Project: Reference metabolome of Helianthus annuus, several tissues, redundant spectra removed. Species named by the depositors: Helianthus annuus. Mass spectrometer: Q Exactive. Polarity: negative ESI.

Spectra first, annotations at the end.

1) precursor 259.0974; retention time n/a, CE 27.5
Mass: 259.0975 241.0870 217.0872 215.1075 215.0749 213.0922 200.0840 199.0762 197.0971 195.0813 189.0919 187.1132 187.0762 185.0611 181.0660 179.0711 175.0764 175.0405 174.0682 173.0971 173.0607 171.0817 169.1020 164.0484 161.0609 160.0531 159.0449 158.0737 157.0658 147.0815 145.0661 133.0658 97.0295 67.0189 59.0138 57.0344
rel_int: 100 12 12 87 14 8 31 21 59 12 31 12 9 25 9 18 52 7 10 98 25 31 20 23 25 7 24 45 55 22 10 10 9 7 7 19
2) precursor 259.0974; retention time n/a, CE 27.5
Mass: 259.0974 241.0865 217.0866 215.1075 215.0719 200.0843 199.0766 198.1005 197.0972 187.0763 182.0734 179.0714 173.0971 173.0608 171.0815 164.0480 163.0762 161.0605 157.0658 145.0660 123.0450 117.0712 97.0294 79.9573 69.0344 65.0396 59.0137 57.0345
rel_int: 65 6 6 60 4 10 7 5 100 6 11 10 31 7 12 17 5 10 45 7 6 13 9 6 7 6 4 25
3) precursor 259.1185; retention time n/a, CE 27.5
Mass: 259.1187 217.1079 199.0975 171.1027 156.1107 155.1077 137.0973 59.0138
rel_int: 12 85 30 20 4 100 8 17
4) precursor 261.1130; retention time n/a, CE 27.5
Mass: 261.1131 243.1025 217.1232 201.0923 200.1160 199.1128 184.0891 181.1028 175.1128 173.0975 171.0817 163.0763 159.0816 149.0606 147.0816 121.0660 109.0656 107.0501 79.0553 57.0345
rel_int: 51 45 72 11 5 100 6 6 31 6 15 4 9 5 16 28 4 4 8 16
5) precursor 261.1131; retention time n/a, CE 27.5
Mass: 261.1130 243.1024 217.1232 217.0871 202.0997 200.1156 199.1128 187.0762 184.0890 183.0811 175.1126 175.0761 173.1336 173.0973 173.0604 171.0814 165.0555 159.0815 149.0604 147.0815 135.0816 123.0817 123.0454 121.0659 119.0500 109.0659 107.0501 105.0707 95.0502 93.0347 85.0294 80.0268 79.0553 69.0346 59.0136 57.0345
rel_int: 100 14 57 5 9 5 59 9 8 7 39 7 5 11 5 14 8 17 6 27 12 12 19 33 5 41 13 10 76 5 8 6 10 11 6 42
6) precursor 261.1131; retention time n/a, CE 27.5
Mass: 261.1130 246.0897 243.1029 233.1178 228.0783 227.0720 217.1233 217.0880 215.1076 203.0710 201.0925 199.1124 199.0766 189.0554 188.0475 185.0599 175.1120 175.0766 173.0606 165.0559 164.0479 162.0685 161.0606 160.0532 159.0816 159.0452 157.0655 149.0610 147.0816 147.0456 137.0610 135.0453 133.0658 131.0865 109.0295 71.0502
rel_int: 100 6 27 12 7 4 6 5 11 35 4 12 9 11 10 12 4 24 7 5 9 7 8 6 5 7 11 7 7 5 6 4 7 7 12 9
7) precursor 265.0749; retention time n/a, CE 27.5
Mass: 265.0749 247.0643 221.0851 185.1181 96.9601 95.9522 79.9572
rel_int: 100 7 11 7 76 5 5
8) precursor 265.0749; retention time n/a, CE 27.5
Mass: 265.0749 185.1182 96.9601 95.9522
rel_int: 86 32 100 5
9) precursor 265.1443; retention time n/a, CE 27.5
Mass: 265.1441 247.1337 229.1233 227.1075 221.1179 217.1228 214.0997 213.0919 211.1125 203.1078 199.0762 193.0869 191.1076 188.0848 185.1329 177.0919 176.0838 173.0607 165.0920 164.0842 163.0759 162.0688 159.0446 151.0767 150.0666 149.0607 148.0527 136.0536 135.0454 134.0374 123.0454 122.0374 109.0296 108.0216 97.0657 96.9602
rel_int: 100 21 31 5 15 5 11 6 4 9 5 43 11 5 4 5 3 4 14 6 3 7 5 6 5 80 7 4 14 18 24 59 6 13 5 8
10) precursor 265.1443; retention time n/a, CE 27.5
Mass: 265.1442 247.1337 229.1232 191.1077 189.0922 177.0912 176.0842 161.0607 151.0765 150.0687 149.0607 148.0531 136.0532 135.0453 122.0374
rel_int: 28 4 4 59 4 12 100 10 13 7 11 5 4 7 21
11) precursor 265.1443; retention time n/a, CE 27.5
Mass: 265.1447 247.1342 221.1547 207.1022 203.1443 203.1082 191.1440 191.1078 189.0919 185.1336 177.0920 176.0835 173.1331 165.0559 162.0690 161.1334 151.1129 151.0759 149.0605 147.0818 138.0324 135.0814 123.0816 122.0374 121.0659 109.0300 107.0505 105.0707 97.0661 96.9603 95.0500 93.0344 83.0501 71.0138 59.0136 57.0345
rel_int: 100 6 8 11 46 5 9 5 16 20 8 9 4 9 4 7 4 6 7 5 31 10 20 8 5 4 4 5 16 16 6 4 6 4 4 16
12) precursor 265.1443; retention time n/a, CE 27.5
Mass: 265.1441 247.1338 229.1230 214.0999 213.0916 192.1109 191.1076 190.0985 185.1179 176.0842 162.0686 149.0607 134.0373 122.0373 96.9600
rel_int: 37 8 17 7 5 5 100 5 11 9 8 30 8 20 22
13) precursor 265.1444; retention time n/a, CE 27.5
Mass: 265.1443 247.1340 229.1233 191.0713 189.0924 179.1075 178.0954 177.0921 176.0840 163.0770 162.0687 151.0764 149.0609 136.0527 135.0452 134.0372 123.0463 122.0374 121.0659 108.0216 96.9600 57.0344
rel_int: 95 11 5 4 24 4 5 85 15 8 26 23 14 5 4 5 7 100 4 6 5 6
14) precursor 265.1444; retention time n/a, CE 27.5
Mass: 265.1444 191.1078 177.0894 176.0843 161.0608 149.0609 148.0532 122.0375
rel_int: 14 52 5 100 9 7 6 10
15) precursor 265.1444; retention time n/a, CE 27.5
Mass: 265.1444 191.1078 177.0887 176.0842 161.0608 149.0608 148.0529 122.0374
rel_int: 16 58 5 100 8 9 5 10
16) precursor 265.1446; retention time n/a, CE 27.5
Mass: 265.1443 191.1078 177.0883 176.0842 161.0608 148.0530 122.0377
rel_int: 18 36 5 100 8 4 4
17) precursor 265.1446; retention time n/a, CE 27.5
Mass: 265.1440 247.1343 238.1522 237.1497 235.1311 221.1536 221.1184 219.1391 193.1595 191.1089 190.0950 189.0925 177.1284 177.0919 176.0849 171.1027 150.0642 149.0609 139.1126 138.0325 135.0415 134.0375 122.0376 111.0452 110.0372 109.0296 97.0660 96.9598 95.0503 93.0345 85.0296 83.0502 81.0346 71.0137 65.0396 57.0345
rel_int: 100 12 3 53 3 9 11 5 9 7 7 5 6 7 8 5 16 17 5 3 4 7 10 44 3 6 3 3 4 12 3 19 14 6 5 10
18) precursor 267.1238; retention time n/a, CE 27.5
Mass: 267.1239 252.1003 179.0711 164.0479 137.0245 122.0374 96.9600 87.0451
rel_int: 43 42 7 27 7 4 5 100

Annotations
1 (259.0974): Ion formula C15H15O4-; adduct and structure open. (p = 1.00).
Peak assignments: 57.0344 = C3H5O-; 59.0138 = C2H3O2-; 67.0189 = C4H3O- loss of C11H12O3; 97.0295 = C5H5O2- loss of C10H10O2; 133.0658 = C9H9O- loss of C6H6O3; 145.0661 = C10H9O- loss of C5H6O3; 147.0815 = C10H11O- loss of C5H4O3; 157.0658 = C11H9O- loss of C4H6O3; 158.0737 = C11H10O-•; 159.0449 = C10H7O2- loss of C5H8O2; 161.0609 = C10H9O2- loss of C5H6O2; 164.0484 = C9H8O3-•; 169.1020 = C13H13- loss of C2H2O4; 171.0817 = C12H11O- loss of C3H4O3; 173.0607 = C11H9O2- loss of C4H6O2; 173.0971 = C12H13O- loss of C3H2O3; 174.0682 = C11H10O2-•; 175.0405 = C10H7O3- loss of C5H8O; 175.0764 = C11H11O2- loss of C4H4O2; 179.0711 = C10H11O3- loss of C5H4O; 181.0660 = C13H9O- loss of C2H6O3; 185.0611 = C12H9O2- loss of C3H6O2; 187.0762 = C12H11O2- loss of C3H4O2; 187.1132 = C13H15O- loss of C2O3; 189.0919 = C12H13O2- loss of C3H2O2; 195.0813 = C14H11O- loss of CH2O2 + H2O; 197.0971 = C14H13O- loss of CH2O3; 199.0762 = C13H11O2- loss of C2H4O2; 200.0840 = C13H12O2-•; 213.0922 = C14H13O2- loss of CH2O2; 215.1075 = C14H15O2- loss of CO2; 217.0872 = C13H13O3- loss of C2H2O; 241.0870 = C15H13O3- loss of H2O; 259.0975 = C15H15O4- (precursor)
2 (259.0974): Ion formula C15H15O4-; adduct and structure open. (p = 1.00).
Peak assignments: 57.0345 = C3H5O-; 59.0137 = C2H3O2-; 65.0396 = C5H5- loss of C10H10O4; 69.0344 = C4H5O- loss of C11H10O3; 97.0294 = C5H5O2- loss of C10H10O2; 117.0712 = C9H9- loss of C6H6O4; 123.0450 = C7H7O2- loss of C8H8O2; 145.0660 = C10H9O- loss of C5H6O3; 157.0658 = C11H9O- loss of C4H6O3; 161.0605 = C10H9O2- loss of C5H6O2; 163.0762 = C10H11O2- loss of C5H4O2; 164.0480 = C9H8O3-•; 171.0815 = C12H11O- loss of C3H4O3; 173.0608 = C11H9O2- loss of C4H6O2; 173.0971 = C12H13O- loss of C3H2O3; 179.0714 = C10H11O3- loss of C5H4O; 182.0734 = C13H10O-•; 187.0763 = C12H11O2- loss of C3H4O2; 197.0972 = C14H13O- loss of CH2O3; 199.0766 = C13H11O2- loss of C2H4O2; 200.0843 = C13H12O2-•; 215.0719 = C13H11O3- loss of C2H4O; 215.1075 = C14H15O2- loss of CO2; 259.0974 = C15H15O4- (precursor)
3 (259.1185): Ion formula C12H19O6-; adduct and structure open. (p = 1.00).
Peak assignments: 59.0138 = C2H3O2-; 137.0973 = C9H13O- loss of C3H6O5; 155.1077 = C9H15O2- loss of C3H4O4; 171.1027 = C9H15O3- loss of C3H4O3; 199.0975 = C10H15O4- loss of C2H4O2; 217.1079 = C10H17O5- loss of C2H2O; 259.1187 = C12H19O6- (precursor)
4 (261.1130): Ion formula C15H17O4-; adduct and structure open.
Peak assignments: 57.0345 = C3H5O-; 79.0553 = C6H7- loss of C9H10O4; 107.0501 = C7H7O- loss of C8H10O3; 109.0656 = C7H9O- loss of C8H8O3; 121.0660 = C8H9O- loss of C7H8O3; 147.0816 = C10H11O- loss of C5H6O3; 149.0606 = C9H9O2- loss of C6H8O2; 159.0816 = C11H11O- loss of C4H6O3; 163.0763 = C10H11O2- loss of C5H6O2; 171.0817 = C12H11O- loss of C3H6O3; 173.0975 = C12H13O- loss of C3H4O3; 175.1128 = C12H15O- loss of C3H2O3; 181.1028 = C14H13- loss of CH4O4; 199.1128 = C14H15O- loss of CH2O3; 201.0923 = C13H13O2- loss of C2H4O2; 217.1232 = C14H17O2- loss of CO2; 243.1025 = C15H15O3- loss of H2O; 261.1131 = C15H17O4- (precursor)
5 (261.1131): Ion formula C15H17O4-; adduct and structure open.
Peak assignments: 57.0345 = C3H5O-; 59.0136 = C2H3O2-; 69.0346 = C4H5O- loss of C11H12O3; 79.0553 = C6H7- loss of C9H10O4; 85.0294 = C4H5O2- loss of C11H12O2; 93.0347 = C6H5O- loss of C9H12O3; 95.0502 = C6H7O- loss of C9H10O3; 105.0707 = C8H9- loss of C7H8O4; 107.0501 = C7H7O- loss of C8H10O3; 109.0659 = C7H9O- loss of C8H8O3; 119.0500 = C8H7O- loss of C7H10O3; 121.0659 = C8H9O- loss of C7H8O3; 123.0454 = C7H7O2- loss of C8H10O2; 123.0817 = C8H11O- loss of C7H6O3; 135.0816 = C9H11O- loss of C6H6O3; 147.0815 = C10H11O- loss of C5H6O3; 149.0604 = C9H9O2- loss of C6H8O2; 159.0815 = C11H11O- loss of C4H6O3; 165.0555 = C9H9O3- loss of C6H8O; 171.0814 = C12H11O- loss of C3H6O3; 173.0604 = C11H9O2- loss of C4H8O2; 173.0973 = C12H13O- loss of C3H4O3; 173.1336 = C13H17- loss of C2O4; 175.0761 = C11H11O2- loss of C4H6O2; 175.1126 = C12H15O- loss of C3H2O3; 183.0811 = C13H11O- loss of C2H6O3; 184.0890 = C13H12O-•; 187.0762 = C12H11O2- loss of C3H6O2; 199.1128 = C14H15O- loss of CH2O3; 202.0997 = C13H14O2-•; 217.0871 = C13H13O3- loss of C2H4O; 217.1232 = C14H17O2- loss of CO2; 261.1130 = C15H17O4- (precursor)
6 (261.1131): Ion formula C15H17O4-; adduct and structure open. (p = 1.00).
Peak assignments: 71.0502 = C4H7O- loss of C11H10O3; 109.0295 = C6H5O2- loss of C9H12O2; 131.0865 = C10H11- loss of C5H6O4; 133.0658 = C9H9O- loss of C6H8O3; 135.0453 = C8H7O2- loss of C7H10O2; 137.0610 = C8H9O2- loss of C7H8O2; 147.0456 = C9H7O2- loss of C6H10O2; 147.0816 = C10H11O- loss of C5H6O3; 149.0610 = C9H9O2- loss of C6H8O2; 157.0655 = C11H9O- loss of C4H8O3; 159.0452 = C10H7O2- loss of C5H10O2; 159.0816 = C11H11O- loss of C4H6O3; 160.0532 = C10H8O2-•; 161.0606 = C10H9O2- loss of C5H8O2; 162.0685 = C10H10O2-•; 164.0479 = C9H8O3-•; 165.0559 = C9H9O3- loss of C6H8O; 173.0606 = C11H9O2- loss of C4H8O2; 175.0766 = C11H11O2- loss of C4H6O2; 188.0475 = C11H8O3-•; 189.0554 = C11H9O3- loss of C4H8O; 199.0766 = C13H11O2- loss of C2H6O2; 201.0925 = C13H13O2- loss of C2H4O2; 203.0710 = C12H11O3- loss of C3H6O; 215.1076 = C14H15O2- loss of CH2O2; 217.0880 = C13H13O3- loss of C2H4O; 217.1233 = C14H17O2- loss of CO2; 227.0720 = C14H11O3- loss of CH6O; 243.1029 = C15H15O3- loss of H2O; 246.0897 = C14H14O4-•; 261.1130 = C15H17O4- (precursor)
7 (265.0749): Likely formula C10H18O6S ([M-H]-, ion C10H17O6S-). (p = 0.97).
Peak assignments: 96.9601 = HO4S- loss of C10H16O2; 185.1181 = C10H17O3- loss of SO3; 221.0851 = C9H17O4S- loss of CO2; 247.0643 = C10H15O5S- loss of H2O; 265.0749 = C10H17O6S- (precursor)
8 (265.0749): Likely formula C10H18O6S ([M-H]-, ion C10H17O6S-).
Peak assignments: 96.9601 = HO4S- loss of C10H16O2; 185.1182 = C10H17O3- loss of SO3; 265.0749 = C10H17O6S- (precursor)
9 (265.1443): Ion formula C15H21O4-; adduct and structure open. (p = 1.00).
Peak assignments: 97.0657 = C6H9O- loss of C9H12O3; 108.0216 = C6H4O2-•; 109.0296 = C6H5O2- loss of C9H16O2; 122.0374 = C7H6O2-•; 123.0454 = C7H7O2- loss of C8H14O2; 134.0374 = C8H6O2-•; 135.0454 = C8H7O2- loss of C7H14O2; 149.0607 = C9H9O2- loss of C6H12O2; 151.0767 = C9H11O2- loss of C6H10O2; 165.0920 = C10H13O2- loss of C5H8O2; 177.0919 = C11H13O2- loss of C4H8O2; 191.1076 = C12H15O2- loss of C3H6O2; 193.0869 = C11H13O3- loss of C4H8O; 199.0762 = C13H11O2- loss of C2H10O2; 203.1078 = C13H15O2- loss of C2H6O2; 213.0919 = C14H13O2- loss of CH8O2; 214.0997 = C14H14O2-•; 229.1233 = C15H17O2- loss of 2 H2O; 247.1337 = C15H19O3- loss of H2O; 265.1441 = C15H21O4- (precursor)
10 (265.1443): Ion formula C15H21O4-; adduct and structure open.
Peak assignments: 122.0374 = C7H6O2-•; 135.0453 = C8H7O2- loss of C7H14O2; 149.0607 = C9H9O2- loss of C6H12O2; 151.0765 = C9H11O2- loss of C6H10O2; 161.0607 = C10H9O2- loss of C5H12O2; 176.0842 = C11H12O2-•; 189.0922 = C12H13O2- loss of C3H8O2; 191.1077 = C12H15O2- loss of C3H6O2; 229.1232 = C15H17O2- loss of 2 H2O; 247.1337 = C15H19O3- loss of H2O; 265.1442 = C15H21O4- (precursor)
11 (265.1443): Ion formula C15H21O4-; adduct and structure open.
Peak assignments: 57.0345 = C3H5O-; 59.0136 = C2H3O2-; 71.0138 = C3H3O2- loss of C12H18O2; 83.0501 = C5H7O- loss of C10H14O3; 93.0344 = C6H5O- loss of C9H16O3; 95.0500 = C6H7O- loss of C9H14O3; 97.0661 = C6H9O- loss of C9H12O3; 105.0707 = C8H9- loss of C7H12O4; 107.0505 = C7H7O- loss of C8H14O3; 109.0300 = C6H5O2- loss of C9H16O2; 121.0659 = C8H9O- loss of C7H12O3; 122.0374 = C7H6O2-•; 123.0816 = C8H11O- loss of C7H10O3; 135.0814 = C9H11O- loss of C6H10O3; 138.0324 = C7H6O3-•; 147.0818 = C10H11O- loss of C5H10O3; 149.0605 = C9H9O2- loss of C6H12O2; 151.1129 = C10H15O- loss of C5H6O3; 161.1334 = C12H17- loss of C3H4O4; 165.0559 = C9H9O3- loss of C6H12O; 173.1331 = C13H17- loss of C2H4O4; 177.0920 = C11H13O2- loss of C4H8O2; 185.1336 = C14H17- loss of CH4O4; 189.0919 = C12H13O2- loss of C3H8O2; 191.1078 = C12H15O2- loss of C3H6O2; 191.1440 = C13H19O- loss of C2H2O3; 203.1082 = C13H15O2- loss of C2H6O2; 203.1443 = C14H19O- loss of CH2O3; 221.1547 = C14H21O2- loss of CO2; 247.1342 = C15H19O3- loss of H2O; 265.1447 = C15H21O4- (precursor)
12 (265.1443): Ion formula C15H21O4-; adduct and structure open. (p = 0.97).
Peak assignments: 122.0373 = C7H6O2-•; 149.0607 = C9H9O2- loss of C6H12O2; 191.1076 = C12H15O2- loss of C3H6O2; 247.1338 = C15H19O3- loss of H2O; 265.1441 = C15H21O4- (precursor)
13 (265.1444): Ion formula C15H21O4-; adduct and structure open.
Peak assignments: 57.0344 = C3H5O-; 121.0659 = C8H9O- loss of C7H12O3; 122.0374 = C7H6O2-•; 123.0463 = C7H7O2- loss of C8H14O2; 135.0452 = C8H7O2- loss of C7H14O2; 149.0609 = C9H9O2- loss of C6H12O2; 151.0764 = C9H11O2- loss of C6H10O2; 162.0687 = C10H10O2-•; 163.0770 = C10H11O2- loss of C5H10O2; 176.0840 = C11H12O2-•; 177.0921 = C11H13O2- loss of C4H8O2; 179.1075 = C11H15O2- loss of C4H6O2; 189.0924 = C12H13O2- loss of C3H8O2; 191.0713 = C11H11O3- loss of C4H10O; 229.1233 = C15H17O2- loss of 2 H2O; 247.1340 = C15H19O3- loss of H2O; 265.1443 = C15H21O4- (precursor)
14 (265.1444): Ion formula C15H21O4-; adduct and structure open.
Peak assignments: 122.0375 = C7H6O2-•; 149.0609 = C9H9O2- loss of C6H12O2; 161.0608 = C10H9O2- loss of C5H12O2; 176.0843 = C11H12O2-•; 191.1078 = C12H15O2- loss of C3H6O2; 265.1444 = C15H21O4- (precursor)
15 (265.1444): Ion formula C15H21O4-; adduct and structure open. (p = 1.00).
Peak assignments: 149.0608 = C9H9O2- loss of C6H12O2; 161.0608 = C10H9O2- loss of C5H12O2; 176.0842 = C11H12O2-•; 191.1078 = C12H15O2- loss of C3H6O2; 265.1444 = C15H21O4- (precursor)
16 (265.1446): Ion formula C15H21O4-; adduct and structure open. (p = 1.00).
Peak assignments: 161.0608 = C10H9O2- loss of C5H12O2; 176.0842 = C11H12O2-•; 191.1078 = C12H15O2- loss of C3H6O2; 265.1443 = C15H21O4- (precursor)
17 (265.1446): Ion formula C15H21O4-; adduct and structure open.
Peak assignments: 57.0345 = C3H5O-; 65.0396 = C5H5-; 71.0137 = C3H3O2- loss of C12H18O2; 81.0346 = C5H5O- loss of C10H16O3; 83.0502 = C5H7O- loss of C10H14O3; 85.0296 = C4H5O2- loss of C11H16O2; 93.0345 = C6H5O- loss of C9H16O3; 95.0503 = C6H7O- loss of C9H14O3; 97.0660 = C6H9O- loss of C9H12O3; 109.0296 = C6H5O2- loss of C9H16O2; 111.0452 = C6H7O2- loss of C9H14O2; 122.0376 = C7H6O2-•; 134.0375 = C8H6O2-•; 139.1126 = C9H15O- loss of C6H6O3; 149.0609 = C9H9O2- loss of C6H12O2; 171.1027 = C9H15O3- loss of C6H6O; 176.0849 = C11H12O2-•; 177.0919 = C11H13O2- loss of C4H8O2; 177.1284 = C12H17O- loss of C3H4O3; 189.0925 = C12H13O2- loss of C3H8O2; 191.1089 = C12H15O2- loss of C3H6O2; 193.1595 = C13H21O- loss of C2O3; 219.1391 = C14H19O2- loss of CH2O2; 221.1184 = C13H17O3- loss of C2H4O; 237.1497 = C14H21O3- loss of CO; 247.1343 = C15H19O3- loss of H2O; 265.1440 = C15H21O4- (precursor)
18 (267.1238): Ion formula C14H19O5-; adduct and structure open. Class: Phenols.
Peak assignments: 87.0451 = C4H7O2- loss of C10H12O3; 137.0245 = C7H5O3- loss of C7H14O2; 164.0479 = C9H8O3-•; 179.0711 = C10H11O3- loss of C4H8O2; 252.1003 = C13H16O5-•; 267.1239 = C14H19O5- (precursor)
